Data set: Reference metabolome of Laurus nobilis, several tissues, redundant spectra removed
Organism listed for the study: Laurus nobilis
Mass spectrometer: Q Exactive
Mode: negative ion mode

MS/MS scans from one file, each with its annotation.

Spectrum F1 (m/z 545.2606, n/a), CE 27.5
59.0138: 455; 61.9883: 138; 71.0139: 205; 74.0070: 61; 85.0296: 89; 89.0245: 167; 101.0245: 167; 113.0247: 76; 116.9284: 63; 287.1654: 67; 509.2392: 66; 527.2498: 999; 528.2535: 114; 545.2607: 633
The ion is C26H41O12-.
Peak assignments: m/z 59.0138 C2H3O2-; m/z 71.0139 C3H3O2-; m/z 85.0296 C4H5O2-; m/z 89.0245 C3H5O3-; m/z 101.0245 C4H5O3-; m/z 113.0247 C5H5O3-; m/z 287.1654 C18H23O3-; m/z 509.2392 C26H37O10- (2 H2O lost); m/z 527.2498 C26H39O11- (H2O lost); m/z 545.2607 C26H41O12- (precursor)

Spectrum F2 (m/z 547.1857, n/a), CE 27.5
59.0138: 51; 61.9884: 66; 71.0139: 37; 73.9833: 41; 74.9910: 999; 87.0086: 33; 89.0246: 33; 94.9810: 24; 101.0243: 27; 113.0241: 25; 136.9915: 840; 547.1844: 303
Unknown.

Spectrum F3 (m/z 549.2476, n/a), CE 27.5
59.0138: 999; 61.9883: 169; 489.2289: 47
No annotation.

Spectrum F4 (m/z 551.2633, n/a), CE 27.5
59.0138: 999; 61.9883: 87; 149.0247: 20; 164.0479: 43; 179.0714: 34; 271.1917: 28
No confident match or formula.

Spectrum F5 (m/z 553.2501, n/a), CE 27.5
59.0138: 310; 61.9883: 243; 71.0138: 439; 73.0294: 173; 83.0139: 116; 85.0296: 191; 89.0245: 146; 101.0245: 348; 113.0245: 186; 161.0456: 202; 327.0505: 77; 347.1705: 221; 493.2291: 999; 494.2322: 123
The ion is C24H41O14-.
Peak assignments: m/z 59.0138 C2H3O2-; m/z 71.0138 C3H3O2-; m/z 73.0294 C3H5O2-; m/z 83.0139 C4H3O2-; m/z 85.0296 C4H5O2-; m/z 89.0245 C3H5O3-; m/z 101.0245 C4H5O3-; m/z 113.0245 C5H5O3-; m/z 161.0456 C6H9O5-; m/z 493.2291 C22H37O12- (C2H4O2 lost)

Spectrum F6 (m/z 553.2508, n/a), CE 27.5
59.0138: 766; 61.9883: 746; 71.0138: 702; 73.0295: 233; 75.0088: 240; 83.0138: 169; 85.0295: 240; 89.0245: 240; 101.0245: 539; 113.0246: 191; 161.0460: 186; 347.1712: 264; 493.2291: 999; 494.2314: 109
The ion is C24H41O14-.
Peak assignments: m/z 59.0138 C2H3O2-; m/z 71.0138 C3H3O2-; m/z 73.0295 C3H5O2-; m/z 75.0088 C2H3O3-; m/z 83.0138 C4H3O2-; m/z 85.0295 C4H5O2-; m/z 89.0245 C3H5O3-; m/z 101.0245 C4H5O3-; m/z 113.0246 C5H5O3-; m/z 161.0460 C6H9O5-; m/z 347.1712 C16H27O8-; m/z 493.2291 C22H37O12- (C2H4O2 lost)

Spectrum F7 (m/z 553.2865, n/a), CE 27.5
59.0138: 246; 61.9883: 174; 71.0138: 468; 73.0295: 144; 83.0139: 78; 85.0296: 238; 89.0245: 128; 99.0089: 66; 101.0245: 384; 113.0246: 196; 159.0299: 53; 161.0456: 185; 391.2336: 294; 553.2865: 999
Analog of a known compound (CCCCCCCCCCCCOC1OC(CO)C(OC2OC(CO)C(O)C(O)C2O)C(O)C1O); mass difference +43.9898, +CO2. Ion C25H45O13-, neutral C25H46O13. The scaffold is a hypothesis.
Peak assignments: m/z 59.0138 C2H3O2-; m/z 71.0138 C3H3O2-; m/z 73.0295 C3H5O2-; m/z 83.0139 C4H3O2-; m/z 85.0296 C4H5O2-; m/z 89.0245 C3H5O3-; m/z 99.0089 C4H3O3-; m/z 101.0245 C4H5O3-; m/z 113.0246 C5H5O3-; m/z 161.0456 C6H9O5-; m/z 391.2336 C19H35O8- (C6H10O5 lost); m/z 553.2865 C25H45O13- (precursor)

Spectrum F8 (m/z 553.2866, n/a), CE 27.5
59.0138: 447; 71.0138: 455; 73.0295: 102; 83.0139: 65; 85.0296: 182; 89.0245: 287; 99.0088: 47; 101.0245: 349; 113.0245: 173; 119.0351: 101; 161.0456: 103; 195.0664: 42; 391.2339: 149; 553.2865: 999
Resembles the [M-H]- spectrum of a known compound (CCCCCCCCCCCCOC1OC(CO)C(OC2OC(CO)C(O)C(O)C2O)C(O)C1O, m/z 509.2967); the precursor differs by +CO2. Ion C25H45O13-, neutral C25H46O13. Suggests a carboxyl group added. The formula is firmer than the structure.
Peak assignments: m/z 59.0138 C2H3O2-; m/z 71.0138 C3H3O2-; m/z 73.0295 C3H5O2-; m/z 83.0139 C4H3O2-; m/z 85.0296 C4H5O2-; m/z 89.0245 C3H5O3-; m/z 99.0088 C4H3O3-; m/z 101.0245 C4H5O3-; m/z 113.0245 C5H5O3-; m/z 119.0351 C4H7O4-; m/z 161.0456 C6H9O5-; m/z 391.2339 C19H35O8- (C6H10O5 lost); m/z 553.2865 C25H45O13- (precursor)

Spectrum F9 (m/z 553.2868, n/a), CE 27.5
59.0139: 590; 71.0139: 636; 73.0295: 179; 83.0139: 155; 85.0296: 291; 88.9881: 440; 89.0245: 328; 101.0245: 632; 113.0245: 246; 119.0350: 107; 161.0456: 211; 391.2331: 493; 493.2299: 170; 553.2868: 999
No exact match. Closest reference: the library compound, CCCCCCCCCCCCOC1OC(CO)C(OC2OC(CO)C(O)C(O)C2O)C(O)C1O ([M-H]- 509.2967), shifted by +43.9898 (+CO2). Ion C25H45O13-, neutral C25H46O13. The scaffold is a hypothesis.
Peak assignments: m/z 59.0139 C2H3O2-; m/z 71.0139 C3H3O2-; m/z 73.0295 C3H5O2-; m/z 83.0139 C4H3O2-; m/z 85.0296 C4H5O2-; m/z 88.9881 C2HO4-; m/z 89.0245 C3H5O3-; m/z 101.0245 C4H5O3-; m/z 113.0245 C5H5O3-; m/z 119.0350 C4H7O4-; m/z 161.0456 C6H9O5-; m/z 553.2868 C25H45O13- (precursor)

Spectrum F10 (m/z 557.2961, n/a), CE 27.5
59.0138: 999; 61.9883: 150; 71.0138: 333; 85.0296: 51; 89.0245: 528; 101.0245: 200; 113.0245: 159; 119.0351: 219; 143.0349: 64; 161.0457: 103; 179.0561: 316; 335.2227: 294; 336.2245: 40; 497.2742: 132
The ion is C28H45O11-.
Peak assignments: m/z 59.0138 C2H3O2-; m/z 71.0138 C3H3O2-; m/z 85.0296 C4H5O2-; m/z 89.0245 C3H5O3-; m/z 101.0245 C4H5O3-; m/z 113.0245 C5H5O3-; m/z 119.0351 C4H7O4-; m/z 143.0349 C6H7O4-; m/z 161.0457 C6H9O5-; m/z 179.0561 C6H11O6-; m/z 335.2227 C20H31O4-

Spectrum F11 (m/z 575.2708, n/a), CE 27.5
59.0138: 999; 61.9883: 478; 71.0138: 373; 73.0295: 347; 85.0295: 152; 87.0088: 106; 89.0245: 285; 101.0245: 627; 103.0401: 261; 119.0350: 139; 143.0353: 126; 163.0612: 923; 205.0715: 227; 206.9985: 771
The ion is C27H43O13-.
Peak assignments: m/z 59.0138 C2H3O2-; m/z 71.0138 C3H3O2-; m/z 73.0295 C3H5O2-; m/z 85.0295 C4H5O2-; m/z 87.0088 C3H3O3-; m/z 89.0245 C3H5O3-; m/z 101.0245 C4H5O3-; m/z 103.0401 C4H7O3-; m/z 119.0350 C4H7O4-; m/z 143.0353 C6H7O4-; m/z 163.0612 C6H11O5-; m/z 205.0715 C8H13O6-

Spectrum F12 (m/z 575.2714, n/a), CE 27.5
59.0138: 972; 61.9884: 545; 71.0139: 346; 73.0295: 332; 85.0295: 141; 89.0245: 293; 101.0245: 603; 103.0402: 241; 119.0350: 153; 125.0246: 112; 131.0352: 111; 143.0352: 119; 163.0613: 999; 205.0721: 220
The ion is C27H43O13-.
Peak assignments: m/z 59.0138 C2H3O2-; m/z 71.0139 C3H3O2-; m/z 73.0295 C3H5O2-; m/z 85.0295 C4H5O2-; m/z 89.0245 C3H5O3-; m/z 101.0245 C4H5O3-; m/z 103.0402 C4H7O3-; m/z 119.0350 C4H7O4-; m/z 125.0246 C6H5O3-; m/z 131.0352 C5H7O4-; m/z 143.0352 C6H7O4-; m/z 163.0613 C6H11O5-; m/z 205.0721 C8H13O6-

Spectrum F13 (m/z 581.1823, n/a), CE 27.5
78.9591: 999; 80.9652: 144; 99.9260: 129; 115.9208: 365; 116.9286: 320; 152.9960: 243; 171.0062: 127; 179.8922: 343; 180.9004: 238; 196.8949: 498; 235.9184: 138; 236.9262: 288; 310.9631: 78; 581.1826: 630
Not annotated.

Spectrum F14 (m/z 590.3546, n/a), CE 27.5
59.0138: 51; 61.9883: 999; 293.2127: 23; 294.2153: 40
No annotation.

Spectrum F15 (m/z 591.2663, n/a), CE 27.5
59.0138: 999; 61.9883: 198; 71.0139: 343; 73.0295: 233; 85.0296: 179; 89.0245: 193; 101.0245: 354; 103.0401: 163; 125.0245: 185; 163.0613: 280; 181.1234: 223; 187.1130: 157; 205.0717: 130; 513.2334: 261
The ion is C27H43O14-.
Peak assignments: m/z 59.0138 C2H3O2-; m/z 71.0139 C3H3O2-; m/z 73.0295 C3H5O2-; m/z 85.0296 C4H5O2-; m/z 89.0245 C3H5O3-; m/z 101.0245 C4H5O3-; m/z 103.0401 C4H7O3-; m/z 125.0245 C6H5O3-; m/z 163.0613 C6H11O5-; m/z 181.1234 C11H17O2-; m/z 187.1130 C13H15O-; m/z 205.0717 C8H13O6-

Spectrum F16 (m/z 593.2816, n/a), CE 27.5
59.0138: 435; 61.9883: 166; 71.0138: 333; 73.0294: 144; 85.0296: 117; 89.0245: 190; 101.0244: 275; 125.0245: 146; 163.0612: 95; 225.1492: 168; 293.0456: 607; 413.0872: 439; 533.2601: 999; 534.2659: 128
The ion is C27H45O14-.
Peak assignments: m/z 59.0138 C2H3O2-; m/z 71.0138 C3H3O2-; m/z 73.0294 C3H5O2-; m/z 85.0296 C4H5O2-; m/z 89.0245 C3H5O3-; m/z 101.0244 C4H5O3-; m/z 125.0245 C6H5O3-; m/z 163.0612 C6H11O5-; m/z 225.1492 C13H21O3-; m/z 293.0456 C17H9O5-; m/z 533.2601 C25H41O12- (C2H4O2 lost)

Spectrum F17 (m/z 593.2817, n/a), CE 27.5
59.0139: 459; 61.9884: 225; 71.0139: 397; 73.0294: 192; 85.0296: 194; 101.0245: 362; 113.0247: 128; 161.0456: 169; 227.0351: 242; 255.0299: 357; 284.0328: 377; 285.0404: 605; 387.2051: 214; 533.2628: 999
The ion is C27H45O14-.
Peak assignments: m/z 59.0139 C2H3O2-; m/z 71.0139 C3H3O2-; m/z 73.0294 C3H5O2-; m/z 85.0296 C4H5O2-; m/z 101.0245 C4H5O3-; m/z 113.0247 C5H5O3-; m/z 161.0456 C6H9O5-; m/z 227.0351 C13H7O4-; m/z 284.0328 C15H8O6-•; m/z 285.0404 C15H9O6-; m/z 533.2628 C25H41O12- (C2H4O2 lost)

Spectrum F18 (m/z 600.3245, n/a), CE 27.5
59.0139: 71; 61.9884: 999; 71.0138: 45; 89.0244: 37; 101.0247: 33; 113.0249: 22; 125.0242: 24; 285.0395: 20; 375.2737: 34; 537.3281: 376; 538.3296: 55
No confident match or formula.

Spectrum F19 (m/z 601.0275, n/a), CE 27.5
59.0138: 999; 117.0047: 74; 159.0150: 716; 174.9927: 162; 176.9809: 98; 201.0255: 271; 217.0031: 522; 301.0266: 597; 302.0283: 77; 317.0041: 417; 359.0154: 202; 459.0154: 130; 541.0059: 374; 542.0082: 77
Not annotated.

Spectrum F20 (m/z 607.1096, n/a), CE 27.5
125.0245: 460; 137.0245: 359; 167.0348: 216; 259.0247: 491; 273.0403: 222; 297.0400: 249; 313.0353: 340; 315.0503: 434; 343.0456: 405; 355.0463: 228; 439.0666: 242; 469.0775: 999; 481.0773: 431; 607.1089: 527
C30H23O14-; most likely C30H24O14 as [M-H]-. No structure assigned.
Peak assignments: m/z 125.0245 C6H5O3-; m/z 137.0245 C7H5O3-; m/z 167.0348 C8H7O4-; m/z 259.0247 C13H7O6-; m/z 273.0403 C14H9O6-; m/z 313.0353 C16H9O7-; m/z 355.0463 C18H11O8-; m/z 469.0775 C23H17O11- (C7H6O3 lost); m/z 607.1089 C30H23O14- (precursor)
Chance of each structure for C30H24O14 [M-H]-: Oc1cc(O)c2c(c1)OC1(c3cc(O)c(O)c(O)c3)Oc3cc(O)c4c(c3C2C1O)OC(c1cc(O)c(O)c(O)c1)C(O)C4: 0.06; Oc1cc(O)c2c(c1)OC1(c3cc(O)c(O)c(O)c3)Oc3cc4c(c(O)c3C2C1O)CC(O)C(c1cc(O)c(O)c(O)c1)O4: 0.06; other: 0.88

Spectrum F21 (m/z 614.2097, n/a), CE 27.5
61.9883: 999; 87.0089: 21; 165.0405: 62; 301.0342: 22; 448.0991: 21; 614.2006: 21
No confident match or formula.

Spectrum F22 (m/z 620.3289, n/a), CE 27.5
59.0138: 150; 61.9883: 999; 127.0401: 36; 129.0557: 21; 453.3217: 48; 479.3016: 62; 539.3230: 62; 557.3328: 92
Unknown.

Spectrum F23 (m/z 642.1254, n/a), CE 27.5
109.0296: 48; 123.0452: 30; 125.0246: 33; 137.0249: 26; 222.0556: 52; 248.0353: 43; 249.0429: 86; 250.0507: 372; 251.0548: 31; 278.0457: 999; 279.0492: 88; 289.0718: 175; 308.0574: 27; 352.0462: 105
Unknown.

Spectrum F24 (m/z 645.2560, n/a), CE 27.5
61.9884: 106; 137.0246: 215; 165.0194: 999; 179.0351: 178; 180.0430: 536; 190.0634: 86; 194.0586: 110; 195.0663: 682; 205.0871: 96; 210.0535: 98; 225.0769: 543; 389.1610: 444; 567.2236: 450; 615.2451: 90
The ion is C33H41O13-.
Peak assignments: m/z 137.0246 C7H5O3-; m/z 165.0194 C8H5O4-; m/z 179.0351 C9H7O4-; m/z 180.0430 C9H8O4-•; m/z 194.0586 C10H10O4-•; m/z 195.0663 C10H11O4-; m/z 205.0871 C12H13O3-; m/z 225.0769 C11H13O5-; m/z 389.1610 C21H25O7-; m/z 567.2236 C31H35O10- (C2H6O3 lost); m/z 615.2451 C32H39O12- (CH2O lost)

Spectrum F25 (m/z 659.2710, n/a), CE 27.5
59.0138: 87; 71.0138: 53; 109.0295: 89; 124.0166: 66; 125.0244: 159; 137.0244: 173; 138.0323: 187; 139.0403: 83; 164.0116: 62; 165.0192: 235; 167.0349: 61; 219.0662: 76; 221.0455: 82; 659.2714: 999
C34H43O13-; most likely C34H44O13 as [M-H]-. No structure assigned.
Peak assignments: m/z 59.0138 C2H3O2-; m/z 71.0138 C3H3O2-; m/z 109.0295 C6H5O2-; m/z 124.0166 C6H4O3-•; m/z 125.0244 C6H5O3-; m/z 137.0244 C7H5O3-; m/z 138.0323 C7H6O3-•; m/z 139.0403 C7H7O3-; m/z 165.0192 C8H5O4-; m/z 167.0349 C8H7O4-; m/z 219.0662 C12H11O4-; m/z 221.0455 C11H9O5-; m/z 659.2714 C34H43O13- (precursor)

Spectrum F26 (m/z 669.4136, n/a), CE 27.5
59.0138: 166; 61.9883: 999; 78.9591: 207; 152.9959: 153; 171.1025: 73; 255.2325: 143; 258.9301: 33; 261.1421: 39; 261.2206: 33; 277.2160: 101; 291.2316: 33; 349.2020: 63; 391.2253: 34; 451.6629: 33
Not annotated.

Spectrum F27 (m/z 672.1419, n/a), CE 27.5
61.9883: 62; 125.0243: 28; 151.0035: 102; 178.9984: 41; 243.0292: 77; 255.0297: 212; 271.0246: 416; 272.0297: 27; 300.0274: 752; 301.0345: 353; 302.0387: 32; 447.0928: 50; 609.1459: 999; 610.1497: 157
Unassigned.

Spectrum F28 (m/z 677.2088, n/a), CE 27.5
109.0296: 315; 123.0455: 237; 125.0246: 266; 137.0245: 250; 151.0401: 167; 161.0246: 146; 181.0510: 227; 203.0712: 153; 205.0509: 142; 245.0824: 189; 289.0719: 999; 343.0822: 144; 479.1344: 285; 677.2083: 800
C32H37O16-; most likely C32H38O16 as [M-H]-. No structure assigned.
Peak assignments: m/z 109.0296 C6H5O2-; m/z 123.0455 C7H7O2-; m/z 125.0246 C6H5O3-; m/z 137.0245 C7H5O3-; m/z 151.0401 C8H7O3-; m/z 161.0246 C9H5O3-; m/z 181.0510 C9H9O4-; m/z 203.0712 C12H11O3-; m/z 205.0509 C11H9O4-; m/z 245.0824 C14H13O4-; m/z 289.0719 C15H13O6-; m/z 343.0822 C18H15O7-; m/z 677.2083 C32H37O16- (precursor)

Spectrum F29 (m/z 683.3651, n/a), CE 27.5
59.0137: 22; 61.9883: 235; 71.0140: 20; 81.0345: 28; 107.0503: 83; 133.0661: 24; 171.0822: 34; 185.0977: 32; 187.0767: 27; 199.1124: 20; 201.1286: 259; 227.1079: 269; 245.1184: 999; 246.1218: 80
Not annotated.

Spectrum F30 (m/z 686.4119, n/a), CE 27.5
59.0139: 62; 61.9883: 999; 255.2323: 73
Unassigned.
